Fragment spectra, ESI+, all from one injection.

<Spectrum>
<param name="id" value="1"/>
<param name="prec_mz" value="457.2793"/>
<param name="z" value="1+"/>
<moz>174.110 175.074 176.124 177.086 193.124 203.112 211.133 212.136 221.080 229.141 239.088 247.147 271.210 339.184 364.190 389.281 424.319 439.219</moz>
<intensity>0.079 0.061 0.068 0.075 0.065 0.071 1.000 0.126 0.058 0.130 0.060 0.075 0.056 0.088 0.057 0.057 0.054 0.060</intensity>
<ann>"" "C11H11O2+" "" "" "" "" "C12H19O3+" "" "C12H13O4+" "" "" "C19H19+" "" "" "" "" "" ""</ann>
</Spectrum>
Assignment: Ion formula C24H41O8+; adduct and structure open. RT = 409 s

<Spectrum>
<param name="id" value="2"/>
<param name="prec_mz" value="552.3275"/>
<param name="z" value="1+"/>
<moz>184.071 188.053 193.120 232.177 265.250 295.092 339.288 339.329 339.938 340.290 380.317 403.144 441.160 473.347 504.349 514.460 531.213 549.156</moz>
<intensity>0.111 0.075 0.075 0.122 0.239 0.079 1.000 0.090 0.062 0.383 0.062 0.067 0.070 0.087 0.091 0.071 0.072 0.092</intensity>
<ann>"" "" "" "" "" "C11H20O7P+" "C21H39O3+" "" "" "" "C23H42NO3+" "" "" "" "" "" "" ""</ann>
</Spectrum>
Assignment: Ion formula C26H51NO9P+; adduct and structure open. Class: Glycerophospholipids. RT = 407 s

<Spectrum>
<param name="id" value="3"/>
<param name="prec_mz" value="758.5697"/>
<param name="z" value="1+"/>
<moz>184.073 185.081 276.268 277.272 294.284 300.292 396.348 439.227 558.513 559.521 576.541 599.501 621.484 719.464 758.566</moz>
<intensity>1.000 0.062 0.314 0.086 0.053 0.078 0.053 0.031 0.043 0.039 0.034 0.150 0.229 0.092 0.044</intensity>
<ann>"C5H15NO4P+" "C9H13O4+" "C19H34N+" "" "" "" "C24H46NO3+" "" "" "" "" "C39H67O4+" "" "" "precursor"</ann>
</Spectrum>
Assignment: Level 3: PC 34:2 | C42H80NO8P | [M+H]+. RT = 620 s

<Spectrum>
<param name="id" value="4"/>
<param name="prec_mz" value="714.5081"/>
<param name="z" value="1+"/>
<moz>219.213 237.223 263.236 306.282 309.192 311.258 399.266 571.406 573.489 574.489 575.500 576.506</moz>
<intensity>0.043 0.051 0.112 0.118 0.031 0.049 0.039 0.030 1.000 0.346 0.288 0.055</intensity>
<ann>"" "" "C18H31O+" "" "" "C19H35O3+" "" "" "C37H65O4+" "" "" ""</ann>
</Spectrum>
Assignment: PE 34:3, C39H72NO8P, [M+H]+; phosphatidylethanolamine by its class-specific fragments. Sum composition; the individual chains are not resolved. RT = 598 s

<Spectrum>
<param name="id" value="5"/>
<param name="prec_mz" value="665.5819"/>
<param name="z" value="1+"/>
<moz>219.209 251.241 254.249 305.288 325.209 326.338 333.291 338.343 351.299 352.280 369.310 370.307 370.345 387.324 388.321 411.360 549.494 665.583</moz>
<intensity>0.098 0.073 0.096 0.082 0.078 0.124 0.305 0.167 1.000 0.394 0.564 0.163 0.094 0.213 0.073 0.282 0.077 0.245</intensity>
<ann>"C16H27+" "" "" "" "" "" "" "C22H44NO+" "C21H39N2O2+" "" "C21H41N2O3+" "" "" "" "" "" "" "precursor"</ann>
</Spectrum>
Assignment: Ion formula C40H77N2O5+; adduct and structure open. RT = 548 s.
Possible structures for C40H76N2O5 [M+H]+ (probability): CCCCCCCCCCCCCC(CC(=O)NC(CCCN)C(=O)O)OC(=O)CCCCCCCCCC1CC1CCCCCC, p=11%; CCCCCCCCCC=CCCCCCCCC(=O)OC(CCCCCCCC)CCCCCCC(=O)NC(CCCN)C(=O)O, p=5%; other, p=84%

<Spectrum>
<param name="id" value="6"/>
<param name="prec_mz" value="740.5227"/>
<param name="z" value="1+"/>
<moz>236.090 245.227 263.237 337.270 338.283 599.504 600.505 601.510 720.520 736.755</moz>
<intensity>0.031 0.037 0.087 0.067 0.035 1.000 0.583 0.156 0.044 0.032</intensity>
<ann>"" "" "C18H31O+" "" "" "C39H67O4+" "" "" "" ""</ann>
</Spectrum>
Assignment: [M+H]+ of PE 36:4, C41H74NO8P (rule-based lipid annotation). RT = 607 s

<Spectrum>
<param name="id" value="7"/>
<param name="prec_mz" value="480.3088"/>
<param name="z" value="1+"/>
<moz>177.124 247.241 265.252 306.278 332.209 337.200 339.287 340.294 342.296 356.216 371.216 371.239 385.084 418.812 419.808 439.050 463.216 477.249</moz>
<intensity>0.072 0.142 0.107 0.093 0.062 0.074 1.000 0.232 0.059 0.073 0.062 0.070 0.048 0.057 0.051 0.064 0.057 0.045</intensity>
<ann>"" "C18H31+" "C18H33O+" "C20H36NO+" "" "" "" "" "" "" "" "" "" "" "" "" "" ""</ann>
</Spectrum>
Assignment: Fragments are those of a lysophosphatidylethanolamine. Mass fits LPE 18:1, C23H46NO7P, as [M+H]+. RT = 393 s

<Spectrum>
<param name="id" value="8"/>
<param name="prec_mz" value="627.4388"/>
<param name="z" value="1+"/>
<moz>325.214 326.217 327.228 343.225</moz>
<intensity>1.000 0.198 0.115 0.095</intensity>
<ann>"C20H30NaO2+" "" "C20H32NaO2+" ""</ann>
</Spectrum>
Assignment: Ion formula C40H60NaO4+; adduct and structure open. Class: Prenol lipids. RT = 470 s

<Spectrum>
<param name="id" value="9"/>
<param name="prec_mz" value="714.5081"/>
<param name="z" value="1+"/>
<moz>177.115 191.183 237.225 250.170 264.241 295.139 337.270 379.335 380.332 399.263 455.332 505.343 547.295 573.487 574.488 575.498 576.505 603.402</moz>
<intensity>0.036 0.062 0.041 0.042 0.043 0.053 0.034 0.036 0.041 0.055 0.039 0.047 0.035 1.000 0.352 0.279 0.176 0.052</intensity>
<ann>"" "" "" "" "" "" "" "" "C27H42N+" "" "" "" "" "C37H65O4+" "" "" "" "C32H60O8P+"</ann>
</Spectrum>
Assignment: PE 34:3, C39H72NO8P, [M+H]+; phosphatidylethanolamine by its class-specific fragments. Only the total of carbons and double bonds is known. RT = 597 s

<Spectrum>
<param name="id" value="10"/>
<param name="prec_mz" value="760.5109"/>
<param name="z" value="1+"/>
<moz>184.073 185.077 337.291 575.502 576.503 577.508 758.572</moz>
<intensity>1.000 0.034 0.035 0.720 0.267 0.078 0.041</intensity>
<ann>"" "" "" "C37H67O4+" "" "" ""</ann>
</Spectrum>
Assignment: Fragments are those of a phosphatidylserine. Mass fits PS 34:2, C40H74NO10P, as [M+H]+. Sum composition; the individual chains are not resolved. RT = 540 s

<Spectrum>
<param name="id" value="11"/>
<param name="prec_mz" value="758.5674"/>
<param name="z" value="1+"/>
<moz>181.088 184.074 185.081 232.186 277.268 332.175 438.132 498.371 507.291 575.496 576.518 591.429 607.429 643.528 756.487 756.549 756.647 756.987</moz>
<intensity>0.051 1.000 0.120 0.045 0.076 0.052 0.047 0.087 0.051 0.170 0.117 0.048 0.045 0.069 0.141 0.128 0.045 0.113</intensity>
<ann>"" "C5H15NO4P+" "C9H13O4+" "" "" "" "" "C28H53NO4P+" "" "" "" "" "" "C41H71O5+" "" "" "" ""</ann>
</Spectrum>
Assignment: Level 3: PC 34:2 | C42H80NO8P | [M+H]+. Only the total of carbons and double bonds is known. RT = 591 s

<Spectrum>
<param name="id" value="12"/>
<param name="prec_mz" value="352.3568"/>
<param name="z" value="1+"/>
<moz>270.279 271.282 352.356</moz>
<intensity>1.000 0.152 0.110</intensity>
<ann>"C17H36NO+ (C6H10 lost)" "" "precursor"</ann>
</Spectrum>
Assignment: Ion C23H46NO+, likely [M+H]+ of C23H45NO; structure open. RT = 559 s.
Possible structures for C23H45NO [M+H]+ (probability): N-cyclohexylheptadecanamide, CCCCCCCCCCCCCCCCC(=O)NC1CCCCC1, p=25%; CCCCCCCCCCCCCCCC(=O)N(C)C1CCCCC1 (in silico), p=4%; other, p=71%

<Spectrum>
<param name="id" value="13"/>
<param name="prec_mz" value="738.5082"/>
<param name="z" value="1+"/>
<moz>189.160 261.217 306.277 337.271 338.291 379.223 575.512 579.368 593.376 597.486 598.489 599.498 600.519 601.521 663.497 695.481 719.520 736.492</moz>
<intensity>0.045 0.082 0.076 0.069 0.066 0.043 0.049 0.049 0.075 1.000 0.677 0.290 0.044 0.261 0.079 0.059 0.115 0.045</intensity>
<ann>"" "" "" "" "" "C18H36O6P+" "" "" "" "" "" "" "" "C39H69O4+" "" "" "" ""</ann>
</Spectrum>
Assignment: [M+H]+ of PE 36:5, C41H72NO8P (rule-based lipid annotation). RT = 574 s

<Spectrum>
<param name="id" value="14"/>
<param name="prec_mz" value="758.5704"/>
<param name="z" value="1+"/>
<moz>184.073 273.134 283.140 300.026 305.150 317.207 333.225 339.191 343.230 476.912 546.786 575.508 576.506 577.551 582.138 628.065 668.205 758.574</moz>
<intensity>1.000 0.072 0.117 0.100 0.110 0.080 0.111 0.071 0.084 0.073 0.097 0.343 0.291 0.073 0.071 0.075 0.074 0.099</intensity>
<ann>"C5H15NO4P+" "" "C14H21NO5+•" "" "C14H26O5P+" "" "" "C15H32O6P+" "" "" "" "C40H65NO+•" "" "" "" "" "" "precursor"</ann>
</Spectrum>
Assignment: phosphatidylcholine; PC 34:2; C42H80NO8P; [M+H]+. RT = 416 s

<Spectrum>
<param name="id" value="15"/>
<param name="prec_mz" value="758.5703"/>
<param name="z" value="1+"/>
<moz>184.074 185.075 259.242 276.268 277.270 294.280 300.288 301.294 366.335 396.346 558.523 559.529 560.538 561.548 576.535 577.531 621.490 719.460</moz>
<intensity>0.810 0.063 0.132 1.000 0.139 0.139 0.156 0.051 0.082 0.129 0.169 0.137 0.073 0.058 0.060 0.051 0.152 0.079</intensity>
<ann>"C5H15NO4P+" "" "C19H31+" "C19H34N+" "" "C19H36NO+" "C18H38NO2+" "" "C23H44NO2+" "C24H46NO3+" "C37H68NO2+" "C34H71O5+" "C37H70NO2+" "" "C37H70NO3+" "C34H74O4P+" "C41H65O4+" ""</ann>
</Spectrum>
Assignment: Level 3: PC 34:2 | C42H80NO8P | [M+H]+. RT = 611 s

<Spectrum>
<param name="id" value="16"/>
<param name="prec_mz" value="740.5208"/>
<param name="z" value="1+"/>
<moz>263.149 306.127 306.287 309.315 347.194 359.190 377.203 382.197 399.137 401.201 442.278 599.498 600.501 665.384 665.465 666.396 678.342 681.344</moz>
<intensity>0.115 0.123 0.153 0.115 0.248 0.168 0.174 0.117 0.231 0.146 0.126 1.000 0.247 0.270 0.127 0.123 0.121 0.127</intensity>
<ann>"" "" "" "C21H41O+" "" "" "" "C16H33NO7P+" "" "" "" "" "" "" "" "" "" ""</ann>
</Spectrum>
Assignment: Level 3: PE 36:4 | C41H74NO8P | [M+H]+. Sum composition; the individual chains are not resolved. RT = 459 s

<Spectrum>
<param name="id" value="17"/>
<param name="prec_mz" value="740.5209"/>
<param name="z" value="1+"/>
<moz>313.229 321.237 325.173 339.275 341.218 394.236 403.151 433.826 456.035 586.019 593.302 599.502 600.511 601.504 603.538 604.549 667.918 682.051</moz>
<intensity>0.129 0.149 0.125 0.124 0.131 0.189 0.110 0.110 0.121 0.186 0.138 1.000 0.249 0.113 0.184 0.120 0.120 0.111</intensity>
<ann>"" "" "" "" "C18H31NO5+•" "" "C18H28O8P+" "" "" "" "" "C39H67O4+" "C35H71NO4P+" "" "" "" "" ""</ann>
</Spectrum>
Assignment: [M+H]+ of PE 36:4, C41H74NO8P (rule-based lipid annotation). RT = 473 s

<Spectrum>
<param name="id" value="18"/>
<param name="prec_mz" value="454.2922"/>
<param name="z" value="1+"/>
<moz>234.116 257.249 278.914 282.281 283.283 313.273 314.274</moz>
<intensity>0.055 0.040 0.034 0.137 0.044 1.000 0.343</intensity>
<ann>"" "" "" "" "" "C19H37O3+" ""</ann>
</Spectrum>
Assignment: Level 3: LPE 16:0 | C21H44NO7P | [M+H]+. RT = 389 s

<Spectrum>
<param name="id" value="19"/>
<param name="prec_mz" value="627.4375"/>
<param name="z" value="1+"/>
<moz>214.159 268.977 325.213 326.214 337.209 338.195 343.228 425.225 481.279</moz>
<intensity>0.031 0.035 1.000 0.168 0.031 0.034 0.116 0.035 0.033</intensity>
<ann>"" "" "C20H30NaO2+" "" "" "" "C22H31O3+" "" ""</ann>
</Spectrum>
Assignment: Ion formula C40H60NaO4+; adduct and structure open. RT = 456 s

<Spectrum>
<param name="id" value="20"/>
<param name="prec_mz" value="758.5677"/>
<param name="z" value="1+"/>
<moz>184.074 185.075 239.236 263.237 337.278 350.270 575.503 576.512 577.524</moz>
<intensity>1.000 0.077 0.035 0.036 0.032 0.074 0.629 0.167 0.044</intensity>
<ann>"C5H15NO4P+" "" "" "" "" "C21H36NO3+" "C37H67O4+" "" ""</ann>
</Spectrum>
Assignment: Fragments are those of a phosphatidylcholine. Mass fits PC 34:2, C42H80NO8P, as [M+H]+. RT = 549 s

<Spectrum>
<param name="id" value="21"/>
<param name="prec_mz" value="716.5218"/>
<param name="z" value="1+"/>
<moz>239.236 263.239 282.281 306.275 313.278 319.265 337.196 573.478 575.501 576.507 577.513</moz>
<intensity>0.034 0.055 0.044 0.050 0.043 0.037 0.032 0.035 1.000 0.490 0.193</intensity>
<ann>"" "" "" "" "" "" "" "" "C37H67O4+" "" ""</ann>
</Spectrum>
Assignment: Fragments are those of a phosphatidylethanolamine. Mass fits PE 34:2, C39H74NO8P, as [M+H]+. Only the total of carbons and double bonds is known. RT = 494 s

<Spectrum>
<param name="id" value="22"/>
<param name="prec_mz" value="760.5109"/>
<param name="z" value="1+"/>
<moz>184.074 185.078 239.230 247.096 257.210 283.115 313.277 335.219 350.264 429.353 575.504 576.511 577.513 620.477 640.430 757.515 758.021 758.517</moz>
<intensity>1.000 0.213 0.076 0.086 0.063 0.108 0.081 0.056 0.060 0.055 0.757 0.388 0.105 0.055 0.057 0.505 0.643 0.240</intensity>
<ann>"" "" "" "C14H15O4+" "C15H29O3+" "" "" "" "" "" "C37H67O4+" "C33H71NO4P+" "" "" "" "" "" ""</ann>
</Spectrum>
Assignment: phosphatidylserine; PS 34:2; C40H74NO10P; [M+H]+. RT = 573 s

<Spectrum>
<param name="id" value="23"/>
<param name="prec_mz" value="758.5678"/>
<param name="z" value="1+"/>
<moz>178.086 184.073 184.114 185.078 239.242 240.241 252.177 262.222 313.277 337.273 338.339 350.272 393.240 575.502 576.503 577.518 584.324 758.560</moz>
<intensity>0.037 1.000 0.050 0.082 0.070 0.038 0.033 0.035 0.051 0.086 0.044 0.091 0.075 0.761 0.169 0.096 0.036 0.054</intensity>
<ann>"" "C5H15NO4P+" "" "" "" "" "" "" "" "C21H37O3+" "" "" "C19H38O6P+" "C37H67O4+" "" "C37H69O4+" "" "precursor"</ann>
</Spectrum>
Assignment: [M+H]+ of PC 34:2, C42H80NO8P (rule-based lipid annotation). RT = 548 s

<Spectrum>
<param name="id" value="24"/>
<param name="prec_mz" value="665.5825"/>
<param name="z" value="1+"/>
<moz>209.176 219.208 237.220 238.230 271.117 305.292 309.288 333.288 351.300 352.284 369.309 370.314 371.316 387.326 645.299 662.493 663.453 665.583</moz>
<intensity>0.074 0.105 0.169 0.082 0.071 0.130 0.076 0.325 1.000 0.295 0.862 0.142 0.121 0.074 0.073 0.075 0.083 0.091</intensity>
<ann>"" "" "" "" "" "" "" "" "C21H39N2O2+" "C21H38NO3+" "C21H41N2O3+" "" "" "" "" "" "" "precursor"</ann>
</Spectrum>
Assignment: Ion formula C40H77N2O5+; adduct and structure open. Class: Carboxylic acids and derivatives. RT = 517 s.
Possible structures for C40H76N2O5 [M+H]+ (probability): CCCCCCCCCCCCCC(CC(=O)NC(CCCN)C(=O)O)OC(=O)CCCCCCCCCC1CC1CCCCCC, p=15%; CCCCCCCCCC=CCCCCCCCC(=O)OC(CCCCCCCC)CCCCCCC(=O)NC(CCCN)C(=O)O, p=9%; other, p=76%

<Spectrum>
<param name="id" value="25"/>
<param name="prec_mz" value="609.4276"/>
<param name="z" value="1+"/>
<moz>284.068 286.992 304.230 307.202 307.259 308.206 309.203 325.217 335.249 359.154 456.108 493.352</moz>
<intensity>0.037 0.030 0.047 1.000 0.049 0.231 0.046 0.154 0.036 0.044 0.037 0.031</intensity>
<ann>"" "" "" "C20H28NaO+" "" "" "" "C22H29O2+" "" "" "" ""</ann>
</Spectrum>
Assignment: Ion formula C40H58NaO3+; adduct and structure open. Another ion of the same compound would help confirm this. RT = 468 s

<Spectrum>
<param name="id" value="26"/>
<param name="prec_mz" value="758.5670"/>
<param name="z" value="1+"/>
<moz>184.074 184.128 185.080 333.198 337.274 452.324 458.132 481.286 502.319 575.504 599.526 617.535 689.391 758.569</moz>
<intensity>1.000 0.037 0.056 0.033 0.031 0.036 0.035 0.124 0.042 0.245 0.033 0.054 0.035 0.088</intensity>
<ann>"C5H15NO4P+" "" "" "" "" "" "" "" "" "C37H67O4+" "" "" "" "precursor"</ann>
</Spectrum>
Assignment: Level 3: PC 34:2 | C42H80NO8P | [M+H]+. Only the total of carbons and double bonds is known. RT = 484 s

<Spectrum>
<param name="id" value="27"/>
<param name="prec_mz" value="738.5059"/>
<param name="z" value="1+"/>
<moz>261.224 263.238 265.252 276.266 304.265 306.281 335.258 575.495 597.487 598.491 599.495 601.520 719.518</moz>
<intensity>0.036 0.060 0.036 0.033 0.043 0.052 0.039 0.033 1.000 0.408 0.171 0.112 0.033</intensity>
<ann>"" "C18H31O+" "" "" "" "" "" "" "C39H65O4+" "" "" "C39H69O4+" ""</ann>
</Spectrum>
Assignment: Level 3: PE 36:5 | C41H72NO8P | [M+H]+. RT = 574 s

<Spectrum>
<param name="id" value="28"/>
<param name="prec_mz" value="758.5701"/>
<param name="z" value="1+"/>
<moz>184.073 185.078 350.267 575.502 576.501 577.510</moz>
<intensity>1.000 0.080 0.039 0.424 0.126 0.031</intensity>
<ann>"C5H15NO4P+" "" "" "C37H67O4+" "" ""</ann>
</Spectrum>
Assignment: phosphatidylcholine; PC 34:2; C42H80NO8P; [M+H]+. RT = 517 s

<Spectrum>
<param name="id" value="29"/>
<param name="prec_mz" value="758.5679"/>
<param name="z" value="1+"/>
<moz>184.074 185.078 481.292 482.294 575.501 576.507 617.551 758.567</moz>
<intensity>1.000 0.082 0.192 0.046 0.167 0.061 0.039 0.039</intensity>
<ann>"C5H15NO4P+" "" "C23H46O8P+" "" "C37H67O4+" "" "" "precursor"</ann>
</Spectrum>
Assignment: Level 3: PC 34:2 | C42H80NO8P | [M+H]+. RT = 482 s

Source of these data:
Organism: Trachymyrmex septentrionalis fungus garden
Instrument: maXis
Sample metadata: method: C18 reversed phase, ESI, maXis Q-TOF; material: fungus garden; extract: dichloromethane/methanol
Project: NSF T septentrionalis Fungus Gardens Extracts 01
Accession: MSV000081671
